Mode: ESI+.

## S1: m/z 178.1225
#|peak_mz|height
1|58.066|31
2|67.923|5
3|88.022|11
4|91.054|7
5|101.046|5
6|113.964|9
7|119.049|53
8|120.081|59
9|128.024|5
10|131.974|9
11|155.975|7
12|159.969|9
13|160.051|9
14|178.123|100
The ion is C11H16NO+. Confidence 1.00. RT 55 s.
Assigned peaks: 178.123: C11H16NO+ precursor; 120.081: C8H10N+ (C3H6O lost); 119.049: C8H7O+ (C3H9N lost); 91.054: C7H7+ (C4H9NO lost); 58.066: C3H8N+
Chance of each structure for C11H16NO [M]+: 38% (2-formylphenyl)methyl-trimethylazanium, C[N+](C)(C)Cc1ccccc1C=O; 17% trimethyl(phenacyl)azanium, C[N+](C)(C)CC(=O)c1ccccc1; 5% (3-formylphenyl)methyl-trimethylazanium, C[N+](C)(C)Cc1cccc(C=O)c1; 5% (4-formylphenyl)methyl-trimethylazanium, C[N+](C)(C)Cc1ccc(C=O)cc1; 4% trimethyl-(4-methylbenzoyl)azanium, Cc1ccc(C(=O)[N+](C)(C)C)cc1; 31% none of these

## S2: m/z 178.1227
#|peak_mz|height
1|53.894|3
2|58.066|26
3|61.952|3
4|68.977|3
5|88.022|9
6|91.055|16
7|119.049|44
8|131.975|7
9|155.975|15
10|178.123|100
The ion is C11H16NO+. Confidence 1.00. RT 108 s.
Assigned peaks: 178.123: C11H16NO+ precursor; 119.049: C8H7O+ (C3H9N lost); 91.055: C7H7+ (C4H9NO lost); 58.066: C3H8N+
Chance of each structure for C11H16NO [M]+: 23% trimethyl(phenacyl)azanium, C[N+](C)(C)CC(=O)c1ccccc1; 18% (3-formylphenyl)methyl-trimethylazanium, C[N+](C)(C)Cc1cccc(C=O)c1; 17% (2-formylphenyl)methyl-trimethylazanium, C[N+](C)(C)Cc1ccccc1C=O; 4% (4-formylphenyl)methyl-trimethylazanium, C[N+](C)(C)Cc1ccc(C=O)cc1; 38% none of these

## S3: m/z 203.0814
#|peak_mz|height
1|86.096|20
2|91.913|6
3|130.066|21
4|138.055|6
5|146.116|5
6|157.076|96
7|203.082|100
C11H11N2O2+; most likely C11H10N2O2 as [M+H]+. No structure assigned. Confidence 0.87. RT 121 s.
Assigned peaks: 203.082: C11H11N2O2+ precursor; 157.076: C10H9N2+ (CH2O2 lost); 138.055: C7H8NO2+ (C4H3N lost); 130.066: C9H8N+ (C2H3NO2 lost)

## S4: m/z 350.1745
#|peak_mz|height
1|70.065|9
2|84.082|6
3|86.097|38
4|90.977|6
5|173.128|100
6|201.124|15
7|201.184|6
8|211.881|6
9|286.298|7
C14H28N3O5S+; most likely C14H27N3O5S as [M+H]+. No structure assigned. Likely class: Carboxylic acids and derivatives. Confidence 0.96. RT 118 s.
Assigned peaks: 201.124: C9H17N2O3+; 173.128: C8H17N2O2+; 86.097: C5H12N+; 84.082: C5H10N+; 70.065: C4H8N+
Chance of each structure for C14H27N3O5S [M+H]+: 11% Ser-Ile-Met, CCC(C)C(NC(=O)C(N)CO)C(=O)NC(CCSC)C(=O)O; 6% Ser-Leu-Met, CSCCC(NC(=O)C(CC(C)C)NC(=O)C(N)CO)C(=O)O; 83% none of these

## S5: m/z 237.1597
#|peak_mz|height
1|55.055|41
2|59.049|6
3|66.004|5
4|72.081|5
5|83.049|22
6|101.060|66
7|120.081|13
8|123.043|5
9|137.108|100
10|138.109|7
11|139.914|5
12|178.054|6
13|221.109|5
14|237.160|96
The ion is C13H21N2O2+. Confidence 0.98. RT 80 s.
Assigned peaks: 237.160: C13H21N2O2+ precursor; 137.108: C8H13N2+; 120.081: C8H10N+; 101.060: C5H9O2+; 83.049: C5H7O+; 72.081: C4H10N+; 59.049: C3H7O+; 55.055: C4H7+

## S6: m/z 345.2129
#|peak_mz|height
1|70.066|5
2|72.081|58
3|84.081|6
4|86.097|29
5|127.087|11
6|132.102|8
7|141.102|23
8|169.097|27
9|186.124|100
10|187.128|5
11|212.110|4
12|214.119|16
C15H29N4O5+; most likely C15H28N4O5 as [M+H]+. No structure assigned. Confidence 0.97. RT 123 s.
Assigned peaks: 214.119: C9H16N3O3+; 186.124: C8H16N3O2+; 169.097: C8H13N2O2+; 141.102: C7H13N2O+; 132.102: C6H14NO2+; 127.087: C6H11N2O+; 86.097: C5H12N+; 84.081: C5H10N+; 72.081: C4H10N+; 70.066: C4H8N+
Chance of each structure for C15H28N4O5 [M+H]+: 11% Asn-Val-Ile, CCC(C)C(NC(=O)C(NC(=O)C(N)CC(N)=O)C(C)C)C(=O)O; 5% Asn-Val-Leu, CC(C)CC(NC(=O)C(NC(=O)C(N)CC(N)=O)C(C)C)C(=O)O; 84% none of these

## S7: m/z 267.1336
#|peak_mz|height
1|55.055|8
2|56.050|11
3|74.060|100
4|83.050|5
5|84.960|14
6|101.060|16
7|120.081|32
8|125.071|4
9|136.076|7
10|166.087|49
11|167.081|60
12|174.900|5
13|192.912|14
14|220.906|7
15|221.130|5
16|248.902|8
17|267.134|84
C13H19N2O4+; most likely C13H18N2O4 as [M+H]+. No structure assigned. Likely class: Carboxylic acids and derivatives. Confidence 0.99. RT 54 s.
Assigned peaks: 267.134: C13H19N2O4+ precursor; 221.130: C12H17N2O2+ (CH2O2 lost); 167.081: C8H11N2O2+; 166.087: C9H12NO2+; 136.076: C8H10NO+; 125.071: C6H9N2O+; 120.081: C8H10N+; 101.060: C5H9O2+; 83.050: C5H7O+; 74.060: C3H8NO+; 56.050: C3H6N+; 55.055: C4H7+
Chance of each structure for C13H18N2O4 [M+H]+: 30% H-Thr-Phe-OH, CC(O)C(N)C(=O)NC(Cc1ccccc1)C(=O)O; 70% none of these

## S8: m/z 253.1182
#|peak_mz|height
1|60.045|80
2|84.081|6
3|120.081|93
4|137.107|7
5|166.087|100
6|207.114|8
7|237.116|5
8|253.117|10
Tentative: Ser-phe (C12H16N2O4, [M+H]+), NC(CO)C(=O)NC(Cc1ccccc1)C(=O)O, or a close isomer. Belongs to Organic acids and derivatives / Carboxylic acids and derivatives. RT 52 s.
Assigned peaks: 253.117: C12H17N2O4+ precursor; 207.114: C11H15N2O2+ (CH2O2 lost); 166.087: C9H12NO2+ (C3H5NO2 lost); 120.081: C8H10N+; 84.081: C5H10N+; 60.045: C2H6NO+

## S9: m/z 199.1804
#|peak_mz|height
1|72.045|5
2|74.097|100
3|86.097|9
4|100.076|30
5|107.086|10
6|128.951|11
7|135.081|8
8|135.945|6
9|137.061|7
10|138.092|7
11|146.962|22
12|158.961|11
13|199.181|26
C11H23N2O+; most likely C11H22N2O as [M+H]+. No structure assigned. Likely class: Organic carbonic acids and derivatives. Confidence 0.96. RT 78 s.
Assigned peaks: 199.181: C11H23N2O+ precursor; 107.086: C8H11+ (C3H12N2O lost); 100.076: C5H10NO+ (C6H13N lost); 86.097: C5H12N+; 74.097: C4H12N+; 72.045: C3H6NO+
Chance of each structure for C11H22N2O [M+H]+: 18% 3-cyclohexyl-1,1-diethylurea, CCN(CC)C(=O)NC1CCCCC1; 82% none of these

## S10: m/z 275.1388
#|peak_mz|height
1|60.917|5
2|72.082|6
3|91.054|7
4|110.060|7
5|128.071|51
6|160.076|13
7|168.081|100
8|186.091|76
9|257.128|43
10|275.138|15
C15H19N2O3+; most likely C15H18N2O3 as [M+H]+. No structure assigned. Confidence 0.82. RT 124 s.
Assigned peaks: 275.138: C15H19N2O3+ precursor; 186.091: C12H12NO+ (C3H7NO2 lost); 168.081: C12H10N+; 160.076: C10H10NO+; 128.071: C6H10NO2+; 110.060: C6H8NO+; 91.054: C7H7+; 72.082: C4H10N+

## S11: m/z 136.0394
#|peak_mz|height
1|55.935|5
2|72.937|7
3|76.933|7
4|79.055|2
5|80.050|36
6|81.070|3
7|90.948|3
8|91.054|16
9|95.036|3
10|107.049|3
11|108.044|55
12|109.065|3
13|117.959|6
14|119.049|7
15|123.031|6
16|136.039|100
Best structure, with high confidence: 5-Aminosalicylic acid, Nc1ccc(O)c(C(=O)O)c1 (C7H7NO3, [M+H-H2O]+). Likely class: Benzene and substituted derivatives. Confidence 0.90. RT 43 s.
Assigned peaks: 136.039: C7H6NO2+ precursor; 123.031: C6H5NO2+•; 108.044: C6H6NO+ (CO lost); 80.050: C5H6N+ (C2O2 lost)
Chance of each structure for C7H7NO3 [M+H-H2O]+: 90% 5-Aminosalicylic acid, Nc1ccc(O)c(C(=O)O)c1; 10% none of these

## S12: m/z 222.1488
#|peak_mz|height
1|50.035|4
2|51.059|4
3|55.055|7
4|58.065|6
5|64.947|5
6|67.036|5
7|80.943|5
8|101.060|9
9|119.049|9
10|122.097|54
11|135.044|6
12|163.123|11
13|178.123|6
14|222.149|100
The ion is C13H20NO2+. Confidence 0.95. RT 68 s.
Assigned peaks: 222.149: C13H20NO2+ precursor; 178.123: C11H16NO+ (C2H4O lost); 135.044: C8H7O2+ (C5H13N lost); 122.097: C8H12N+; 119.049: C8H7O+; 101.060: C5H9O2+; 58.065: C3H8N+; 55.055: C4H7+

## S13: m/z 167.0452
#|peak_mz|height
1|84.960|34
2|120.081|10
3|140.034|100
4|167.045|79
C7H7N2O3+; most likely C7H6N2O3 as [M+H]+. No structure assigned. Likely class: Pyridines and derivatives. Confidence 0.98. RT 41 s.
Assigned peaks: 167.045: C7H7N2O3+ precursor; 140.034: C6H6NO3+ (HCN lost)
Chance of each structure for C7H6N2O3 [M+H]+: 12% 6-carbamoylpyridine-2-carboxylic acid, NC(=O)c1cccc(C(=O)O)n1; 8% 2-carbamoylpyridine-4-carboxylic acid, NC(=O)c1cc(C(=O)O)ccn1; 80% none of these

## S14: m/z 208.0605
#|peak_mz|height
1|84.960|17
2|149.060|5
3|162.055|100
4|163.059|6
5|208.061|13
C10H10NO4+; most likely C10H9NO4 as [M+H]+. No structure assigned. Confidence 0.92. RT 91 s.
Assigned peaks: 208.061: C10H10NO4+ precursor; 162.055: C9H8NO2+ (CH2O2 lost); 149.060: C9H9O2+ (CHNO2 lost)

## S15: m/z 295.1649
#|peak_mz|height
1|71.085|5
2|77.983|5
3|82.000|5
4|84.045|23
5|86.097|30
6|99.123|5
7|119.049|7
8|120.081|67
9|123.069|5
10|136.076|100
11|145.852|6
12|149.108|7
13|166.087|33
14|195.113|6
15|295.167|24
Formula C15H22N2O4, ion [M+H]+. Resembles H-Tyr-Leu-OH (CC(C)CC(NC(=O)C(N)Cc1ccc(O)cc1)C(=O)O) but not peak for peak; possibly an isomer. Compound class: Organic acids and derivatives / Carboxylic acids and derivatives. RT 88 s.
Assigned peaks: 295.167: C15H23N2O4+ precursor; 166.087: C9H12NO2+; 136.076: C8H10NO+; 120.081: C8H10N+; 119.049: C8H7O+; 86.097: C5H12N+; 84.045: C4H6NO+

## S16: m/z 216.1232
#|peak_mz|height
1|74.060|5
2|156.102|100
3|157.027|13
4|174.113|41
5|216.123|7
The ion is C10H18NO4+. Confidence 0.99. RT 60 s.
Assigned peaks: 216.123: C10H18NO4+ precursor; 174.113: C8H16NO3+ (C2H2O lost); 156.102: C8H14NO2+ (C2H4O2 lost); 74.060: C3H8NO+

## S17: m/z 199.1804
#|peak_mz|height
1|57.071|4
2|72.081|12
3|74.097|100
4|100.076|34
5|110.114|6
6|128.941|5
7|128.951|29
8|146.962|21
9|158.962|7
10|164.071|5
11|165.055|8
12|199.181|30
C11H23N2O+; most likely C11H22N2O as [M+H]+. No structure assigned. Likely class: Organic carbonic acids and derivatives. Confidence 0.96. RT 46 s.
Assigned peaks: 199.181: C11H23N2O+ precursor; 100.076: C5H10NO+ (C6H13N lost); 74.097: C4H12N+; 72.081: C4H10N+; 57.071: C4H9+
Chance of each structure for C11H22N2O [M+H]+: 18% 3-cyclohexyl-1,1-diethylurea, CCN(CC)C(=O)NC1CCCCC1; 82% none of these

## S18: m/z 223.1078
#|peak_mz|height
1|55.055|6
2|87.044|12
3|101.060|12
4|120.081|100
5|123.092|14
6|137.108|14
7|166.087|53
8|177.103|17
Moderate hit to Glycyl-L-phenylalanine, O=C(CN)NC(Cc1ccccc1)C(=O)O; C11H14N2O3 as [M+H]+. The formula is firmer than the structure. Class: Organic acids and derivatives > Carboxylic acids and derivatives. RT 50 s.
Assigned peaks: 177.103: C10H13N2O+ (CH2O2 lost); 166.087: C9H12NO2+ (C2H3NO lost); 120.081: C8H10N+

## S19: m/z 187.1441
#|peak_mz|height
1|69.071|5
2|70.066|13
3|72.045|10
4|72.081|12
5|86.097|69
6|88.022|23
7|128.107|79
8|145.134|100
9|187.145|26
[M+H]+ of N-(5-acetamidopentyl)acetamide (C9H18N2O2); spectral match. CC(=O)NCCCCCNC(C)=O. Compound class: Organic acids and derivatives > Carboxylic acids and derivatives. RT 43 s.
Assigned peaks: 187.145: C9H19N2O2+ precursor; 145.134: C7H17N2O+ (C2H2O lost); 128.107: C7H14NO+ (C2H5NO lost); 86.097: C5H12N+; 72.081: C4H10N+; 72.045: C3H6NO+; 69.071: C5H9+

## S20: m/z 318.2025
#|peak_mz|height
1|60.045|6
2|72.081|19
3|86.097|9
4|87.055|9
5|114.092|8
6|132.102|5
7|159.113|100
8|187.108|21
C14H28N3O5+; most likely C14H27N3O5 as [M+H]+. No structure assigned. Likely class: Carboxylic acids and derivatives. Confidence 1.00. RT 125 s.
Assigned peaks: 187.108: C8H15N2O3+; 159.113: C7H15N2O2+; 132.102: C6H14NO2+; 114.092: C6H12NO+; 87.055: C3H7N2O+; 86.097: C5H12N+; 72.081: C4H10N+; 60.045: C2H6NO+
Chance of each structure for C14H27N3O5 [M+H]+: 15% Ser-Val-Leu, CC(C)CC(NC(=O)C(NC(=O)C(N)CO)C(C)C)C(=O)O; 12% Ser-Val-Ile, CCC(C)C(NC(=O)C(NC(=O)C(N)CO)C(C)C)C(=O)O; 73% none of these

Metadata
Sample origin: Rattus norvegicus
Mass spectrometer: Q Exactive
Preparation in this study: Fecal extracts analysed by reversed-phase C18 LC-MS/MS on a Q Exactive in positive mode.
Run details: setting: chronic disruption of rhythms; material: feces; treatment: control diet
Title: ONR Primary - Rat - fecal
